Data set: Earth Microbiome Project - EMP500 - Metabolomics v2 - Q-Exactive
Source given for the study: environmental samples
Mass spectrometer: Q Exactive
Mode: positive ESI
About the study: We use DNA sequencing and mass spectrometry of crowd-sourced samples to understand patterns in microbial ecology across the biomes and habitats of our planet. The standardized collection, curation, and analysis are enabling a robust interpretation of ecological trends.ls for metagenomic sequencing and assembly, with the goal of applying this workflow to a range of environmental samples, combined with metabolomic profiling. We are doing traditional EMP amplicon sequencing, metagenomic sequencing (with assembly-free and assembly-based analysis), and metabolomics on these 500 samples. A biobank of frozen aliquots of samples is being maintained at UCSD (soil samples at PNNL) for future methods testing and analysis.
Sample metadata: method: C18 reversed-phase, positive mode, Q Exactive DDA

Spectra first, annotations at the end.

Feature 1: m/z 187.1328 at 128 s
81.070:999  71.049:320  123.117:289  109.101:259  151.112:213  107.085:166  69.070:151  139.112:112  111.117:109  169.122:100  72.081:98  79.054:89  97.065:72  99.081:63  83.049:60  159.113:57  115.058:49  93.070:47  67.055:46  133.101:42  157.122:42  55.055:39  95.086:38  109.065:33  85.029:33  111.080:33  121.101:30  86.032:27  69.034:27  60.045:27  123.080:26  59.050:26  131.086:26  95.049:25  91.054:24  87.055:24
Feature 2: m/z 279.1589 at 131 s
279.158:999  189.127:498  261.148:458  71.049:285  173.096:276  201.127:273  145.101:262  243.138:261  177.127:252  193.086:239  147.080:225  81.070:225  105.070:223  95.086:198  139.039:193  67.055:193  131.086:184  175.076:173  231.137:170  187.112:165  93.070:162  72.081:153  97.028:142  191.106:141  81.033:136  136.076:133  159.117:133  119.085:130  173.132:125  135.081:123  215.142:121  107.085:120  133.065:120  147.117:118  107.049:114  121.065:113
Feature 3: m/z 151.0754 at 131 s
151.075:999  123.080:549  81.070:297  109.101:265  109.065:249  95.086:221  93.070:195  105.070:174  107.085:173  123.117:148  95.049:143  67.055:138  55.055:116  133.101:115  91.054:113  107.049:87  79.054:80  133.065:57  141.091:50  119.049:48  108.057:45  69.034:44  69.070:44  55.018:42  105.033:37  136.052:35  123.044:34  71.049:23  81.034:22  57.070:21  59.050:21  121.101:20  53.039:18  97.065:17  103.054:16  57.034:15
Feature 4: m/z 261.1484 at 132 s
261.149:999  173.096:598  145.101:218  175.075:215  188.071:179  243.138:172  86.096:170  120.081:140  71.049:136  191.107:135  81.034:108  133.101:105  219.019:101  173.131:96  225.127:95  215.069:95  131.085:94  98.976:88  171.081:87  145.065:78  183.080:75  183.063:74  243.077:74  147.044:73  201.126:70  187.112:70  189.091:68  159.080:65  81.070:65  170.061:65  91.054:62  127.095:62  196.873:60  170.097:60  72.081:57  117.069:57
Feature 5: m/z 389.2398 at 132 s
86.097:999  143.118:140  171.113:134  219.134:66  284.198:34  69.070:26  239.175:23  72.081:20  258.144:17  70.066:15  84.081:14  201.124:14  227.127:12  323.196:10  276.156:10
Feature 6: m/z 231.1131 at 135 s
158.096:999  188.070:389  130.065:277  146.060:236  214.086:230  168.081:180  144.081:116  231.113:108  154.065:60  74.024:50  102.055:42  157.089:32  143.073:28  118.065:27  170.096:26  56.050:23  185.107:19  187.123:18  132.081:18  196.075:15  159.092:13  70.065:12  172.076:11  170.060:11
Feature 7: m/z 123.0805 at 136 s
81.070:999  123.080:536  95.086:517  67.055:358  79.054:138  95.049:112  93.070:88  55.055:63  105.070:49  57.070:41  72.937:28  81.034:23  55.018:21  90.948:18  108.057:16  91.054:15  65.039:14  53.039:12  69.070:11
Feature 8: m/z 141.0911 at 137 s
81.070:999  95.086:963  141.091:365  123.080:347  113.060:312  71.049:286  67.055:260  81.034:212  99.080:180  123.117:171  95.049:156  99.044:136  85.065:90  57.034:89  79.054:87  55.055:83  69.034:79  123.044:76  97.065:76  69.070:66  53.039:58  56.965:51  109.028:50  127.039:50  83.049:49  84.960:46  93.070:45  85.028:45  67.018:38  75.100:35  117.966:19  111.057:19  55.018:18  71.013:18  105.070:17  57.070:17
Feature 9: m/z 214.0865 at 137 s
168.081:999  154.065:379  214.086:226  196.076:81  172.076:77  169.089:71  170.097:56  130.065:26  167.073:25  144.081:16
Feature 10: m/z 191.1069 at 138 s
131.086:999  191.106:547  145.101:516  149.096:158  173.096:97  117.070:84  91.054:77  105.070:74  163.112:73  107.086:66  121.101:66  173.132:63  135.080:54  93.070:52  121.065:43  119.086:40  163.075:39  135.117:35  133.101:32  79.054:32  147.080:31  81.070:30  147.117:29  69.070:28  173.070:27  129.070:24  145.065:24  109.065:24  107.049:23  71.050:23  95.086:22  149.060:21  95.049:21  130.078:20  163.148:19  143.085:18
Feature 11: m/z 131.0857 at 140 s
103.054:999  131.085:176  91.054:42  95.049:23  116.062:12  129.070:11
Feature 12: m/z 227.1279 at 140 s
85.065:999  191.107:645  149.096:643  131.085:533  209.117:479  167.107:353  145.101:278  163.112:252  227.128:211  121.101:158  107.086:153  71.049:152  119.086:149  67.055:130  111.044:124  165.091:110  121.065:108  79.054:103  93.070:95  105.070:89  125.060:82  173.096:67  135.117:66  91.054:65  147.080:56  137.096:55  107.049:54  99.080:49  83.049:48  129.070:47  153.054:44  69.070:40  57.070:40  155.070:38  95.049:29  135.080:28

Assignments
1 (187.1328): The ion is C10H19O3+.
Peak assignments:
  m/z 169.122 C10H17O2+ (H2O lost)
  m/z 157.122 C9H17O2+ (CH2O lost)
  m/z 151.112 C10H15O+ (2 H2O lost)
  m/z 139.112 C9H15O+ (CH4O2 lost)
  m/z 133.101 C10H13+ (3 H2O lost)
  m/z 123.117 C9H15+ (CH2O2 + H2O lost)
  m/z 111.117 C8H15+ (C2H4O3 lost)
  m/z 109.101 C8H13+ (C2H6O3 lost)
  m/z 107.085 C8H11+ (C2H8O3 lost)
  m/z 99.081 C6H11O+ (C4H8O2 lost)
  m/z 97.065 C6H9O+ (C4H10O2 lost)
  m/z 93.070 C7H9+ (C3H10O3 lost)
  m/z 83.049 C5H7O+ (C5H12O2 lost)
  m/z 81.070 C6H9+ (C4H10O3 lost)
  m/z 79.054 C6H7+ (C4H12O3 lost)
  m/z 71.049 C4H7O+ (C6H12O2 lost)
  m/z 69.070 C5H9+ (C5H10O3 lost)
  m/z 67.055 C5H7+ (C5H12O3 lost)
2 (279.1589): The ion is C16H23O4+.
Peak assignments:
  m/z 279.158 precursor
  m/z 261.148 C16H21O3+ (H2O lost)
  m/z 243.138 C16H19O2+ (2 H2O lost)
  m/z 231.137 C15H19O2+ (CH4O2 lost)
  m/z 215.142 C15H19O+ (CH2O2 + H2O lost)
  m/z 201.127 C14H17O+ (C2H6O3 lost)
  m/z 193.086 C11H13O3+ (C5H10O lost)
  m/z 191.106 C12H15O2+ (C4H8O2 lost)
  m/z 189.127 C13H17O+ (C3H6O3 lost)
  m/z 187.112 C13H15O+ (C3H8O3 lost)
  m/z 177.127 C12H17O+ (C4H6O3 lost)
  m/z 175.076 C11H11O2+ (C5H12O2 lost)
  m/z 173.132 C13H17+ (C3H6O4 lost)
  m/z 173.096 C12H13O+ (C4H10O3 lost)
  m/z 159.117 C12H15+ (C4H8O4 lost)
  m/z 147.117 C11H15+ (C5H8O4 lost)
  m/z 147.080 C10H11O+ (C6H12O3 lost)
  m/z 145.101 C11H13+ (C5H10O4 lost)
  m/z 139.039 C7H7O3+ (C9H16O lost)
  m/z 135.081 C9H11O+ (C7H12O3 lost)
  m/z 133.065 C9H9O+ (C7H14O3 lost)
  m/z 131.086 C10H11+ (C6H12O4 lost)
  m/z 121.065 C8H9O+ (C8H14O3 lost)
  m/z 119.085 C9H11+ (C7H12O4 lost)
  m/z 107.085 C8H11+ (C8H12O4 lost)
  m/z 107.049 C7H7O+ (C9H16O3 lost)
  m/z 105.070 C8H9+ (C8H14O4 lost)
  m/z 97.028 C5H5O2+ (C11H18O2 lost)
  m/z 95.086 C7H11+ (C9H12O4 lost)
  m/z 93.070 C7H9+ (C9H14O4 lost)
  m/z 81.070 C6H9+ (C10H14O4 lost)
  m/z 81.033 C5H5O+ (C11H18O3 lost)
  m/z 71.049 C4H7O+
  m/z 67.055 C5H7+
3 (151.0754): The ion is C9H11O2+.
Peak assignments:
  m/z 151.075 precursor
  m/z 133.065 C9H9O+ (H2O lost)
  m/z 123.080 C8H11O+ (CO lost)
  m/z 123.044 C7H7O2+ (C2H4 lost)
  m/z 119.049 C8H7O+ (CH4O lost)
  m/z 109.065 C7H9O+ (C2H2O lost)
  m/z 107.085 C8H11+ (CO2 lost)
  m/z 107.049 C7H7O+ (C2H4O lost)
  m/z 105.070 C8H9+ (CH2O2 lost)
  m/z 105.033 C7H5O+ (C2H6O lost)
  m/z 95.086 C7H11+ (C2O2 lost)
  m/z 95.049 C6H7O+ (C3H4O lost)
  m/z 93.070 C7H9+ (C2H2O2 lost)
  m/z 91.054 C7H7+ (C2H4O2 lost)
  m/z 81.070 C6H9+ (C3H2O2 lost)
  m/z 81.034 C5H5O+ (C4H6O lost)
  m/z 79.054 C6H7+ (C3H4O2 lost)
  m/z 71.049 C4H7O+ (C5H4O lost)
  m/z 69.070 C5H9+ (C4H2O2 lost)
  m/z 69.034 C4H5O+ (C5H6O lost)
  m/z 67.055 C5H7+ (C4H4O2 lost)
  m/z 55.055 C4H7+ (C5H4O2 lost)
  m/z 55.018 C3H3O+ (C6H8O lost)
4 (261.1484): Precursor ion composition C16H21O3+; no structure assigned. May be an in-source fragment of 2.
Peak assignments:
  m/z 261.149 precursor
  m/z 243.138 C16H19O2+ (H2O lost)
  m/z 225.127 C16H17O+ (2 H2O lost)
  m/z 191.107 C12H15O2+ (C4H6O lost)
  m/z 189.091 C12H13O2+ (C4H8O lost)
  m/z 187.112 C13H15O+ (C3H6O2 lost)
  m/z 183.080 C13H11O+ (C3H10O2 lost)
  m/z 175.075 C11H11O2+ (C5H10O lost)
  m/z 173.096 C12H13O+ (C4H8O2 lost)
  m/z 171.081 C12H11O+ (C4H10O2 lost)
  m/z 159.080 C11H11O+ (C5H10O2 lost)
  m/z 147.044 C9H7O2+ (C7H14O lost)
  m/z 145.101 C11H13+ (C5H8O3 lost)
  m/z 145.065 C10H9O+ (C6H12O2 lost)
  m/z 133.101 C10H13+ (C6H8O3 lost)
  m/z 131.085 C10H11+ (C6H10O3 lost)
  m/z 91.054 C7H7+ (C9H14O3 lost)
  m/z 81.070 C6H9+ (C10H12O3 lost)
  m/z 81.034 C5H5O+ (C11H16O2 lost)
  m/z 71.049 C4H7O+ (C12H14O2 lost)
5 (389.2398): C17H33N4O6+; most likely C17H32N4O6 as [M+H]+. No structure assigned. Likely class: Polypeptides.
Peak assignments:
  m/z 219.134 C9H19N2O4+ (C8H14N2O2 lost)
  m/z 171.113 C8H15N2O2+
  m/z 143.118 C7H15N2O+
  m/z 86.097 C5H12N+
6 (231.1131): Putatively Tetrahydroharman-3-carboxylic acid (C13H14N2O2, [M+H]+): CC1NC(C(=O)O)Cc2c1[nH]c1ccccc21. Belongs to Alkaloids and derivatives > Harmala alkaloids.
Peak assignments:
  m/z 231.113 precursor
  m/z 214.086 C13H12NO2+ (NH3 lost)
  m/z 196.075 C13H10NO+ (H2O + NH3 lost)
  m/z 188.070 C11H10NO2+ (C2H5N lost)
  m/z 187.123 C12H15N2+ (CO2 lost)
  m/z 185.107 C12H13N2+ (CH2O2 lost)
  m/z 172.076 C11H10NO+ (C2H5NO lost)
  m/z 170.096 C12H12N+ (CH3NO2 lost)
  m/z 170.060 C11H8NO+ (C2H7NO lost)
  m/z 168.081 C12H10N+ (CH5NO2 lost)
  m/z 159.092 C10H11N2+ tryptophan immonium
  m/z 158.096 C11H12N+ (C2H3NO2 lost)
  m/z 154.065 C11H8N+ (C2H7NO2 lost)
  m/z 146.060 C9H8NO+ (C4H7NO lost)
  m/z 144.081 C10H10N+ (C3H5NO2 lost)
  m/z 132.081 C9H10N+ (C4H5NO2 lost)
  m/z 130.065 C9H8N+ indolylmethyl (quinolinium)
  m/z 118.065 C8H8N+ (C5H7NO2 lost)
  m/z 102.055 C4H8NO2+ (C9H7N lost)
  m/z 74.024 C2H4NO2+ (C11H11N lost)
  m/z 56.050 C3H6N+ (C10H9NO2 lost)
7 (123.0805): The ion is C8H11O+. Likely class: Phenols.
Peak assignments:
  m/z 123.080 precursor
  m/z 105.070 C8H9+ (H2O lost)
  m/z 95.086 C7H11+ (CO lost)
  m/z 95.049 C6H7O+ (C2H4 lost)
  m/z 93.070 C7H9+ (CH2O lost)
  m/z 81.070 C6H9+ (C2H2O lost)
  m/z 79.054 C6H7+ (C2H4O lost)
  m/z 67.055 C5H7+ (C3H4O lost)
  m/z 57.070 C4H9+ (C4H2O lost)
  m/z 55.055 C4H7+ (C4H4O lost)
8 (141.0911): C8H13O2+; most likely C8H12O2 as [M+H]+. No structure assigned.
Structure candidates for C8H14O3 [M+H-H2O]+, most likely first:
  2-Oxooctanoic acid, CCCCCCC(=O)C(=O)O, p=0.10
  4-keto-n-caprylic acid, CCCCC(=O)CCC(=O)O, p=0.04
  something else, p=0.86
Peak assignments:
  m/z 141.091 precursor
  m/z 123.080 C8H11O+ (H2O lost)
  m/z 113.060 C6H9O2+ (C2H4 lost)
  m/z 99.080 C6H11O+ (C2H2O lost)
  m/z 99.044 C5H7O2+ (C3H6 lost)
  m/z 97.065 C6H9O+ (C2H4O lost)
  m/z 95.086 C7H11+ (CH2O2 lost)
  m/z 95.049 C6H7O+ (C2H6O lost)
  m/z 93.070 C7H9+ (CH4O2 lost)
  m/z 85.065 C5H9O+ (C3H4O lost)
  m/z 85.028 C4H5O2+ (C4H8 lost)
  m/z 83.049 C5H7O+ (C3H6O lost)
  m/z 81.070 C6H9+ (C2H4O2 lost)
  m/z 81.034 C5H5O+ (C3H8O lost)
  m/z 79.054 C6H7+ (C2H6O2 lost)
  m/z 71.049 C4H7O+ (C4H6O lost)
  m/z 69.070 C5H9+ (C3H4O2 lost)
  m/z 69.034 C4H5O+ (C4H8O lost)
  m/z 67.055 C5H7+ (C3H6O2 lost)
  m/z 57.034 C3H5O+ (C5H8O lost)
  m/z 55.055 C4H7+ (C4H6O2 lost)
  m/z 53.039 C4H5+ (C4H8O2 lost)
9 (214.0865): The ion is C13H12NO2+.
Peak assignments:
  m/z 214.086 precursor
  m/z 196.076 C13H10NO+ (H2O lost)
  m/z 172.076 C11H10NO+ (C2H2O lost)
  m/z 170.097 C12H12N+ (CO2 lost)
  m/z 168.081 C12H10N+ (CH2O2 lost)
  m/z 154.065 C11H8N+ (C2H4O2 lost)
10 (191.1069): The ion is C12H15O2+. Possibly formed in the source. Possibly an in-source product of 12.
Peak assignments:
  m/z 191.106 precursor
  m/z 173.096 C12H13O+ (H2O lost)
  m/z 163.112 C11H15O+ (CO lost)
  m/z 149.096 C10H13O+ (C2H2O lost)
  m/z 145.101 C11H13+ (CH2O2 lost)
  m/z 135.080 C9H11O+ (C3H4O lost)
  m/z 131.086 C10H11+ (C2H4O2 lost)
  m/z 121.101 C9H13+ (C3H2O2 lost)
  m/z 121.065 C8H9O+ (C4H6O lost)
  m/z 119.086 C9H11+ (C3H4O2 lost)
  m/z 117.070 C9H9+ (C3H6O2 lost)
  m/z 107.086 C8H11+ (C4H4O2 lost)
  m/z 105.070 C8H9+ (C4H6O2 lost)
  m/z 93.070 C7H9+ (C5H6O2 lost)
  m/z 91.054 C7H7+ (C5H8O2 lost)
11 (131.0857): The ion is C10H11+.
Peak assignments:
  m/z 131.085 precursor
  m/z 103.054 C8H7+ (C2H4 lost)
  m/z 91.054 C7H7+ (C3H4 lost)
12 (227.1279): The ion is C12H19O4+. Likely class: Fatty Acyls.
Peak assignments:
  m/z 227.128 precursor
  m/z 209.117 C12H17O3+ (H2O lost)
  m/z 191.107 C12H15O2+ (2 H2O lost)
  m/z 173.096 C12H13O+ (3 H2O lost)
  m/z 167.107 C10H15O2+ (C2H4O2 lost)
  m/z 165.091 C10H13O2+ (C2H6O2 lost)
  m/z 163.112 C11H15O+ (CH2O2 + H2O lost)
  m/z 153.054 C8H9O3+ (C4H10O lost)
  m/z 149.096 C10H13O+ (C2H6O3 lost)
  m/z 147.080 C10H11O+ (C2H8O3 lost)
  m/z 145.101 C11H13+ (CH6O4 lost)
  m/z 137.096 C9H13O+ (C3H6O3 lost)
  m/z 135.117 C10H15+ (C2H4O4 lost)
  m/z 131.085 C10H11+ (C2H8O4 lost)
  m/z 129.070 C10H9+ (C2H10O4 lost)
  m/z 125.060 C7H9O2+ (C5H10O2 lost)
  m/z 121.101 C9H13+ (C3H6O4 lost)
  m/z 121.065 C8H9O+ (C4H10O3 lost)
  m/z 119.086 C9H11+ (C3H8O4 lost)
  m/z 111.044 C6H7O2+ (C6H12O2 lost)
  m/z 107.086 C8H11+ (C4H8O4 lost)
  m/z 107.049 C7H7O+ (C5H12O3 lost)
  m/z 105.070 C8H9+ (C4H10O4 lost)
  m/z 99.080 C6H11O+ (C6H8O3 lost)
  m/z 93.070 C7H9+ (C5H10O4 lost)
  m/z 91.054 C7H7+ (C5H12O4 lost)
  m/z 85.065 C5H9O+ (C7H10O3 lost)
  m/z 83.049 C5H7O+ (C7H12O3 lost)
  m/z 79.054 C6H7+ (C6H12O4 lost)
  m/z 71.049 C4H7O+ (C8H12O3 lost)
  m/z 67.055 C5H7+ (C7H12O4 lost)
